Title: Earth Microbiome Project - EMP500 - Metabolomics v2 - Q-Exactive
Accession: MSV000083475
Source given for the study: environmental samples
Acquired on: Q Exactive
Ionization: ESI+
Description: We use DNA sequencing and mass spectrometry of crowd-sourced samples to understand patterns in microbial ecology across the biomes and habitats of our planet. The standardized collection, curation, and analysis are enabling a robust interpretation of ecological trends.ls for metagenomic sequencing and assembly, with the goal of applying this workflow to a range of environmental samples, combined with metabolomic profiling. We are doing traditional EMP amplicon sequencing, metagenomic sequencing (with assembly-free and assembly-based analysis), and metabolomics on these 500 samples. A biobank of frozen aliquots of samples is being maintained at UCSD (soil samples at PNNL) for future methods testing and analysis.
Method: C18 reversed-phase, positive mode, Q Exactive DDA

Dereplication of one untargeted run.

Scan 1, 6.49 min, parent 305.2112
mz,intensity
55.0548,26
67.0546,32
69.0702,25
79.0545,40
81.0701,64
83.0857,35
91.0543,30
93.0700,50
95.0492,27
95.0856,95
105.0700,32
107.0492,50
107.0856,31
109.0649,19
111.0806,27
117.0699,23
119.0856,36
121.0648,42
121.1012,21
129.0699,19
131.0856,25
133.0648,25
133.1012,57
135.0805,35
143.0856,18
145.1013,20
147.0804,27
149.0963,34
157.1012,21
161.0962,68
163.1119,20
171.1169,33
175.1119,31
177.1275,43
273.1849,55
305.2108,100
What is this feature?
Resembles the [M+H-H2O]+ spectrum of FA 18:3;O2 (m/z 293.2111); the precursor differs by +C. That gives C19H29O3+. The link is tentative.
Peak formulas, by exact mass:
  m/z 305.2108 C19H29O3+ (precursor)
  m/z 177.1275 C12H17O+
  m/z 175.1119 C12H15O+
  m/z 171.1169 C13H15+
  m/z 163.1119 C11H15O+
  m/z 161.0962 C11H13O+
  m/z 157.1012 C12H13+
  m/z 149.0963 C10H13O+
  m/z 147.0804 C10H11O+
  m/z 143.0856 C11H11+
  m/z 135.0805 C9H11O+
  m/z 133.0648 C9H9O+
  m/z 129.0699 C10H9+
  m/z 121.0648 C8H9O+
  m/z 119.0856 C9H11+
  m/z 117.0699 C9H9+
  m/z 111.0806 C7H11O+
  m/z 109.0649 C7H9O+
  m/z 107.0856 C8H11+
  m/z 107.0492 C7H7O+
  m/z 105.0700 C8H9+
  m/z 95.0856 C7H11+
  m/z 95.0492 C6H7O+
  m/z 93.0700 C7H9+
  m/z 91.0543 C7H7+
  m/z 83.0857 C6H11+
  m/z 81.0701 C6H9+
  m/z 79.0545 C6H7+
  m/z 69.0702 C5H9+
  m/z 67.0546 C5H7+
  m/z 55.0548 C4H7+

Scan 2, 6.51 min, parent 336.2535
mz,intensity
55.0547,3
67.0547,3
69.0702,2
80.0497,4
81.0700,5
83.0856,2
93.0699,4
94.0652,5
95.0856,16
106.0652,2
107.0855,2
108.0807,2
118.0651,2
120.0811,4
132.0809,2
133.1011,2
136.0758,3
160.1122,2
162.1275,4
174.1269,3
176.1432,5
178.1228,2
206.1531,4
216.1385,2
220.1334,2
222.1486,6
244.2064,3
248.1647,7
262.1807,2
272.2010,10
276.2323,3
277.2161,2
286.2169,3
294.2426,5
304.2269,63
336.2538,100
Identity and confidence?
Ion formula C20H34NO3+; adduct and structure open. Estimated probability 1.00.
Peak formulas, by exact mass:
  m/z 336.2538 C20H34NO3+ (precursor)
  m/z 304.2269 C19H30NO2+ (loss of CH4O)
  m/z 294.2426 C18H32NO2+ (loss of C2H2O)
  m/z 286.2169 C19H28NO+ (loss of CH6O2)
  m/z 276.2323 C18H30NO+ (loss of C2H4O2)
  m/z 272.2010 C18H26NO+ (loss of C2H8O2)
  m/z 248.1647 C15H22NO2+ (loss of C5H12O)
  m/z 222.1486 C13H20NO2+
  m/z 206.1531 C13H20NO+
  m/z 176.1432 C12H18N+
  m/z 174.1269 C12H16N+
  m/z 162.1275 C11H16N+
  m/z 136.0758 C8H10NO+
  m/z 120.0811 C8H10N+
  m/z 95.0856 C7H11+
  m/z 94.0652 C6H8N+
  m/z 93.0699 C7H9+
  m/z 81.0700 C6H9+
  m/z 80.0497 C5H6N+
  m/z 67.0547 C5H7+
  m/z 55.0547 C4H7+

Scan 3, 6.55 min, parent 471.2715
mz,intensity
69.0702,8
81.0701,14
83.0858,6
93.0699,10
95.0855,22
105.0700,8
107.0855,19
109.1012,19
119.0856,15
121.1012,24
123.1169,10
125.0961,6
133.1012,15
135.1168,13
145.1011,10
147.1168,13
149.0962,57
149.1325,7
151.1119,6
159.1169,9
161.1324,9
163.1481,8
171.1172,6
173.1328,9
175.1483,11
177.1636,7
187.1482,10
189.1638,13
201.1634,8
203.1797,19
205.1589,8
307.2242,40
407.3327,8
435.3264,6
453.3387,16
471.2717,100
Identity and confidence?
Ion C26H40NaO6+, likely [M+Na]+ of C26H40O6; structure open. Estimated probability 0.95.
Peak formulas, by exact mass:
  m/z 471.2717 C26H40NaO6+ (precursor)
  m/z 307.2242 C17H32NaO3+
  m/z 205.1589 C14H21O+
  m/z 203.1797 C15H23+
  m/z 201.1634 C15H21+
  m/z 189.1638 C14H21+
  m/z 187.1482 C14H19+
  m/z 177.1636 C13H21+
  m/z 175.1483 C13H19+
  m/z 171.1172 C13H15+
  m/z 163.1481 C12H19+
  m/z 151.1119 C10H15O+
  m/z 149.0962 C10H13O+
  m/z 125.0961 C8H13O+
  m/z 119.0856 C9H11+
  m/z 109.1012 C8H13+
  m/z 107.0855 C8H11+
  m/z 105.0700 C8H9+
  m/z 95.0855 C7H11+
  m/z 93.0699 C7H9+
  m/z 83.0858 C6H11+
  m/z 81.0701 C6H9+
  m/z 69.0702 C5H9+

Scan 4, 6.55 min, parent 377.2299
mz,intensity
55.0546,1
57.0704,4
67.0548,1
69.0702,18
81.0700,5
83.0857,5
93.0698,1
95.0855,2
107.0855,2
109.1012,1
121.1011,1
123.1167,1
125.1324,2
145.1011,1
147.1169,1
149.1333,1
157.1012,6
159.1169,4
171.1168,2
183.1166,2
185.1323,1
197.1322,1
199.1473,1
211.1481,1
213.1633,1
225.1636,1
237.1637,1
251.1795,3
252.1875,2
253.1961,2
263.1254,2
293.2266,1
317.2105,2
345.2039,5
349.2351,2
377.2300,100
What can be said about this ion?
Ion C20H34NaO5+, likely [M+Na]+ of C20H34O5; structure open. Estimated probability 0.91.
Peak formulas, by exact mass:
  m/z 377.2300 C20H34NaO5+ (precursor)
  m/z 349.2351 C19H34NaO4+ (loss of CO)
  m/z 345.2039 C19H30NaO4+ (loss of CH4O)
  m/z 317.2105 C20H29O3+ (loss of H5NaO2)
  m/z 263.1254 C13H20NaO4+
  m/z 253.1961 C19H25+
  m/z 252.1875 C19H24+•
  m/z 251.1795 C19H23+
  m/z 237.1637 C18H21+
  m/z 225.1636 C17H21+
  m/z 199.1473 C15H19+
  m/z 197.1322 C15H17+
  m/z 185.1323 C14H17+
  m/z 183.1166 C14H15+
  m/z 171.1168 C13H15+
  m/z 157.1012 C12H13+
  m/z 125.1324 C9H17+
  m/z 109.1012 C8H13+
  m/z 107.0855 C8H11+
  m/z 95.0855 C7H11+
  m/z 93.0698 C7H9+
  m/z 83.0857 C6H11+
  m/z 81.0700 C6H9+
  m/z 69.0702 C5H9+
  m/z 67.0548 C5H7+
  m/z 57.0704 C4H9+
  m/z 55.0546 C4H7+

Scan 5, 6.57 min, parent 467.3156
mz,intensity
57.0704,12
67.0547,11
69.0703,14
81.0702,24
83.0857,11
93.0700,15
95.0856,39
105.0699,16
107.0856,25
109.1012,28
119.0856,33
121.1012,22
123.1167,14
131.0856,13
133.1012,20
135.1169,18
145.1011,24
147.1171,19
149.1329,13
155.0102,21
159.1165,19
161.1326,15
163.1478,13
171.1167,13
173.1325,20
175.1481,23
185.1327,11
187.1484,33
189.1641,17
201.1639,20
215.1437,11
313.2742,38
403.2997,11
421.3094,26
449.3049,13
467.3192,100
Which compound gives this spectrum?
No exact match. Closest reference: Asiatic Acid, CC1CCC2(C(=O)O)CCC3(C)C(=CCC4C5(C)CC(O)C(O)C(C)(CO)C5CCC43C)C2C1C ([M+H-H2O]+ 471.3469), shifted by -4.0313 (-H4). Ion formula C30H43O4+. Treat the relationship as a lead only.
Peak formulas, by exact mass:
  m/z 467.3192 C30H43O4+ (precursor)
  m/z 449.3049 C30H41O3+ (loss of H2O)
  m/z 421.3094 C29H41O2+ (loss of CH2O2)
  m/z 403.2997 C29H39O+ (loss of CH2O2 + H2O)
  m/z 215.1437 C15H19O+
  m/z 201.1639 C15H21+
  m/z 189.1641 C14H21+
  m/z 187.1484 C14H19+
  m/z 185.1327 C14H17+
  m/z 175.1481 C13H19+
  m/z 171.1167 C13H15+
  m/z 163.1478 C12H19+
  m/z 119.0856 C9H11+
  m/z 109.1012 C8H13+
  m/z 107.0856 C8H11+
  m/z 105.0699 C8H9+
  m/z 95.0856 C7H11+
  m/z 93.0700 C7H9+
  m/z 81.0702 C6H9+
  m/z 69.0703 C5H9+
  m/z 67.0547 C5H7+

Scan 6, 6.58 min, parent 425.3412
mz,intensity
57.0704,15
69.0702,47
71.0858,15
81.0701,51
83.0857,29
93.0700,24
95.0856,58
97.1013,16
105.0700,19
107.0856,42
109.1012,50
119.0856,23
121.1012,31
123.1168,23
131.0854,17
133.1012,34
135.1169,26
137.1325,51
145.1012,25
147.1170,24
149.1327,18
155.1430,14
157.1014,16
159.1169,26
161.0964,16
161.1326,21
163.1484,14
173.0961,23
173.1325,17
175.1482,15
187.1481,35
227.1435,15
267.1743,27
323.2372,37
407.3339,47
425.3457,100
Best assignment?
No confident match or formula.

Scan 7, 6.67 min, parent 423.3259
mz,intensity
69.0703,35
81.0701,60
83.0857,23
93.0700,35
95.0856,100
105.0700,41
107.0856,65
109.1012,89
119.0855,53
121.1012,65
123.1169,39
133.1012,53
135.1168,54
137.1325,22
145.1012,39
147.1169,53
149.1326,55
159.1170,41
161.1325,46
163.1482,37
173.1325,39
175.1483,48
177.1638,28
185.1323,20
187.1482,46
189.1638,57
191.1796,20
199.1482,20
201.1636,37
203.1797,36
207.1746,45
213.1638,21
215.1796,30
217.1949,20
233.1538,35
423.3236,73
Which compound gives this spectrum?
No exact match. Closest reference: Beta-Boswellic acid, CC1CCC2(C)CCC3(C)C(=CCC4C5(C)CCC(O)C(C)(C(=O)O)C5CCC43C)C2C1C ([M+H-H2O]+ 439.3571), shifted by -16.0313 (-CH4). That gives C29H43O2+. Treat the relationship as a lead only.
Peak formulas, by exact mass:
  m/z 423.3236 C29H43O2+ (precursor)
  m/z 233.1538 C15H21O2+
  m/z 217.1949 C16H25+
  m/z 215.1796 C16H23+
  m/z 203.1797 C15H23+
  m/z 201.1636 C15H21+
  m/z 199.1482 C15H19+
  m/z 191.1796 C14H23+
  m/z 189.1638 C14H21+
  m/z 187.1482 C14H19+
  m/z 185.1323 C14H17+
  m/z 177.1638 C13H21+
  m/z 175.1483 C13H19+
  m/z 163.1482 C12H19+
  m/z 137.1325 C10H17+
  m/z 119.0855 C9H11+
  m/z 109.1012 C8H13+
  m/z 107.0856 C8H11+
  m/z 105.0700 C8H9+
  m/z 95.0856 C7H11+
  m/z 93.0700 C7H9+
  m/z 83.0857 C6H11+
  m/z 81.0701 C6H9+
  m/z 69.0703 C5H9+

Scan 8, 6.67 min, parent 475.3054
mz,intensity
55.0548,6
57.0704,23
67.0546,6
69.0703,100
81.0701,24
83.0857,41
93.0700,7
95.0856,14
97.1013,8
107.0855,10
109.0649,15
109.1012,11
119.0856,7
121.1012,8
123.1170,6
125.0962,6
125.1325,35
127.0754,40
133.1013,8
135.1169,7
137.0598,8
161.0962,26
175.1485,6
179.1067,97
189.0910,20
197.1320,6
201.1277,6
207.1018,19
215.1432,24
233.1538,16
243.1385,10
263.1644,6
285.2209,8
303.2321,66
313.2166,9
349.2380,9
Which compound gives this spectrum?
Ion formula C28H43O6+; adduct and structure open. Estimated probability 0.94.
Peak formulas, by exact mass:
  m/z 349.2380 C21H33O4+
  m/z 313.2166 C21H29O2+
  m/z 303.2321 C20H31O2+
  m/z 285.2209 C20H29O+
  m/z 263.1644 C16H23O3+
  m/z 243.1385 C16H19O2+
  m/z 233.1538 C15H21O2+
  m/z 215.1432 C15H19O+
  m/z 207.1018 C12H15O3+
  m/z 201.1277 C14H17O+
  m/z 197.1320 C15H17+
  m/z 189.0910 C12H13O2+
  m/z 179.1067 C11H15O2+
  m/z 175.1485 C13H19+
  m/z 161.0962 C11H13O+
  m/z 137.0598 C8H9O2+
  m/z 127.0754 C7H11O2+
  m/z 125.1325 C9H17+
  m/z 125.0962 C8H13O+
  m/z 119.0856 C9H11+
  m/z 109.1012 C8H13+
  m/z 109.0649 C7H9O+
  m/z 107.0855 C8H11+
  m/z 97.1013 C7H13+
  m/z 95.0856 C7H11+
  m/z 93.0700 C7H9+
  m/z 83.0857 C6H11+
  m/z 81.0701 C6H9+
  m/z 69.0703 C5H9+
  m/z 67.0546 C5H7+
  m/z 57.0704 C4H9+
  m/z 55.0548 C4H7+

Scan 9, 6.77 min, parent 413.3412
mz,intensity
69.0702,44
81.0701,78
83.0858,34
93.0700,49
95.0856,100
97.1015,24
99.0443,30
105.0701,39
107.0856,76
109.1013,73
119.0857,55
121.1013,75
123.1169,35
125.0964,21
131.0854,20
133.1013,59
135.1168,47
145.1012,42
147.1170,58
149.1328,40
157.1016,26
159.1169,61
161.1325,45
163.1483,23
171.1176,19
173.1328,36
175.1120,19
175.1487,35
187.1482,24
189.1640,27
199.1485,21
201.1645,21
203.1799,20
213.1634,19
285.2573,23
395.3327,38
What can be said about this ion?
Unknown.

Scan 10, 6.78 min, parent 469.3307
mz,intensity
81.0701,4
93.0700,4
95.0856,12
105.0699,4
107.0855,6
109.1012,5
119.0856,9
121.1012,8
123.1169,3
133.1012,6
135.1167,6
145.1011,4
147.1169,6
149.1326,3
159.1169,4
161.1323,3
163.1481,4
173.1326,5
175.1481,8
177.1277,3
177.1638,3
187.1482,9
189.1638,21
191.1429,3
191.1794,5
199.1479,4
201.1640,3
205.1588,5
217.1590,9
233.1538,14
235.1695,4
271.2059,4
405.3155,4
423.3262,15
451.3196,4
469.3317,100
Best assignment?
Ion formula C30H45O4+; adduct and structure open. Likely class: Prenol lipids. Estimated probability 1.00.
Peak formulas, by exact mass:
  m/z 469.3317 C30H45O4+ (precursor)
  m/z 451.3196 C30H43O3+ (loss of H2O)
  m/z 423.3262 C29H43O2+ (loss of CH2O2)
  m/z 405.3155 C29H41O+ (loss of CH2O2 + H2O)
  m/z 271.2059 C19H27O+
  m/z 235.1695 C15H23O2+
  m/z 233.1538 C15H21O2+
  m/z 217.1590 C15H21O+
  m/z 205.1588 C14H21O+
  m/z 201.1640 C15H21+
  m/z 199.1479 C15H19+
  m/z 191.1794 C14H23+
  m/z 191.1429 C13H19O+
  m/z 189.1638 C14H21+
  m/z 187.1482 C14H19+
  m/z 177.1638 C13H21+
  m/z 177.1277 C12H17O+
  m/z 175.1481 C13H19+
  m/z 163.1481 C12H19+
  m/z 119.0856 C9H11+
  m/z 109.1012 C8H13+
  m/z 107.0855 C8H11+
  m/z 105.0699 C8H9+
  m/z 95.0856 C7H11+
  m/z 93.0700 C7H9+
  m/z 81.0701 C6H9+

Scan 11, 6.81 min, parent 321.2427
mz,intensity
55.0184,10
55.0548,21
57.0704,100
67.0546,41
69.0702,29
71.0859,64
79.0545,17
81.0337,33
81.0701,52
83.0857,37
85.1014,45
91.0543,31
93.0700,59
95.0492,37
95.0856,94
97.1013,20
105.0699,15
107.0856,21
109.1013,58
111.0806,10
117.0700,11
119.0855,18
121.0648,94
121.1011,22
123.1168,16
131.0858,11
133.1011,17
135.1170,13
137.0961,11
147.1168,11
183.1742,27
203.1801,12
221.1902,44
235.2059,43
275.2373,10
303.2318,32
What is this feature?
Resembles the [M+H]+ spectrum of FA 18:3;O (m/z 295.2268); the precursor differs by +C2H2. Formula C20H32O3, [M+H]+. The scaffold is a hypothesis.
Peak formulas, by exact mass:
  m/z 303.2318 C20H31O2+ (loss of H2O)
  m/z 137.0961 C9H13O+
  m/z 121.0648 C8H9O+
  m/z 119.0855 C9H11+
  m/z 117.0700 C9H9+
  m/z 109.1013 C8H13+
  m/z 107.0856 C8H11+
  m/z 105.0699 C8H9+
  m/z 97.1013 C7H13+
  m/z 95.0856 C7H11+
  m/z 95.0492 C6H7O+
  m/z 93.0700 C7H9+
  m/z 91.0543 C7H7+
  m/z 85.1014 C6H13+
  m/z 83.0857 C6H11+
  m/z 81.0701 C6H9+
  m/z 81.0337 C5H5O+
  m/z 79.0545 C6H7+
  m/z 71.0859 C5H11+
  m/z 69.0702 C5H9+
  m/z 67.0546 C5H7+
  m/z 57.0704 C4H9+
  m/z 55.0548 C4H7+

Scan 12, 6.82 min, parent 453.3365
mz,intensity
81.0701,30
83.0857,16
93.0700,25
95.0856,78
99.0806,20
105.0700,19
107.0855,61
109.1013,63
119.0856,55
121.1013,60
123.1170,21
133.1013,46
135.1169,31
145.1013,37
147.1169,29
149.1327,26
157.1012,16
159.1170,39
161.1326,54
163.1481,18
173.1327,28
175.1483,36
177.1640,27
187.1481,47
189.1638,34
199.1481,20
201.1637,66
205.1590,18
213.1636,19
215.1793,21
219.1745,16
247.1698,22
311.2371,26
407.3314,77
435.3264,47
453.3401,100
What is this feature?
Not annotated.
